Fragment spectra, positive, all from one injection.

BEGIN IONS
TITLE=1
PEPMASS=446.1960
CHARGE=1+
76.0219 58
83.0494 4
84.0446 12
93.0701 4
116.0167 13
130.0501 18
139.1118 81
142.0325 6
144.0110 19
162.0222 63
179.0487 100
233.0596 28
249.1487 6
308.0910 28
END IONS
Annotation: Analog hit: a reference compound | CC(C)=CCCC(C)=CCNC(CCC(=O)NC(CS)C(=O)NCC(=O)O)C(=O)O | [M+H]+ | delta +1.9793 | +O -CH2. 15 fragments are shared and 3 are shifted. Formula C19H31N3O7S, [M+H]+. The formula is firmer than the structure. RT = 2.4 min.
Fragment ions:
  308.0910 C10H18N3O6S+
  162.0222 C5H8NO3S+
  144.0110 C5H6NO2S+
  142.0325 C6H8NOS+
  139.1118 C9H15O+
  130.0501 C5H8NO3+
  116.0167 C4H6NOS+
  84.0446 C4H6NO+
  83.0494 C5H7O+
  76.0219 C2H6NS+

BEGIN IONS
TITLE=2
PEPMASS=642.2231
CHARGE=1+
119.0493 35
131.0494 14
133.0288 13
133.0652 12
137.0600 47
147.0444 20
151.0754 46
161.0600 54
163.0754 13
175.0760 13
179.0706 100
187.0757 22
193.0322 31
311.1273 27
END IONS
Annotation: The ion is C29H40NO13S+. RT = 2.0 min.
Fragment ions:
  311.1273 C19H19O4+
  193.0322 C10H9O2S+
  187.0757 C12H11O2+
  179.0706 C10H11O3+
  175.0760 C11H11O2+
  163.0754 C10H11O2+
  161.0600 C10H9O2+
  151.0754 C9H11O2+
  147.0444 C9H7O2+
  137.0600 C8H9O2+
  133.0652 C9H9O+
  133.0288 C8H5O2+
  131.0494 C9H7O+
  119.0493 C8H7O+

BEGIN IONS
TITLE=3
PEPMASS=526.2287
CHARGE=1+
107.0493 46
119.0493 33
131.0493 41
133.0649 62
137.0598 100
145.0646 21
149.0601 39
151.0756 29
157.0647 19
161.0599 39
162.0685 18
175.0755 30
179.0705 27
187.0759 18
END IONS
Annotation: Ion C25H36NO11+, likely [M+NH4]+ of C25H32O11; structure open. RT = 2.2 min.
Fragment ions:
  187.0759 C12H11O2+
  179.0705 C10H11O3+
  175.0755 C11H11O2+
  162.0685 C10H10O2+•
  161.0599 C10H9O2+
  157.0647 C11H9O+
  151.0756 C9H11O2+
  149.0601 C9H9O2+
  145.0646 C10H9O+
  137.0598 C8H9O2+
  133.0649 C9H9O+
  131.0493 C9H7O+
  119.0493 C8H7O+
  107.0493 C7H7O+

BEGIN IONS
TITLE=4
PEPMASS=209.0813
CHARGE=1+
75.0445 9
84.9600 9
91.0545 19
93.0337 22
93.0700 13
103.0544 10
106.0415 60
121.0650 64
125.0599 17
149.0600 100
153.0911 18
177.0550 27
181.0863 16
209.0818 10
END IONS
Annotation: The ion is C11H13O4+. RT = 2.4 min.
Fragment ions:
  209.0818 C11H13O4+ (precursor)
  181.0863 C10H13O3+ (loss of CO)
  177.0550 C10H9O3+ (loss of CH4O)
  153.0911 C9H13O2+ (loss of C2O2)
  149.0600 C9H9O2+ (loss of C2H4O2)
  125.0599 C7H9O2+ (loss of C4H4O2)
  121.0650 C8H9O+ (loss of C3H4O3)
  106.0415 C7H6O+•
  103.0544 C8H7+
  93.0700 C7H9+
  93.0337 C6H5O+
  91.0545 C7H7+
  75.0445 C3H7O2+

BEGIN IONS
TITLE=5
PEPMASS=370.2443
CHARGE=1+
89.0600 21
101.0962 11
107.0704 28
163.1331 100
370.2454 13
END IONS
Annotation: Best formula C16H32O8 as [M+NH4]+; not identified further. RT = 2.2 min.
Fragment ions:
  370.2454 C16H36NO8+ (precursor)
  163.1331 C8H19O3+
  107.0704 C4H11O3+
  101.0962 C6H13O+
  89.0600 C4H9O2+

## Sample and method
Species: Cucumis melo
Mass spectrometer: Q Exactive
Sample metadata: material: stem 2; treatment: Pseudomonas 1606 and 3610 together
Data set: bacterized plants
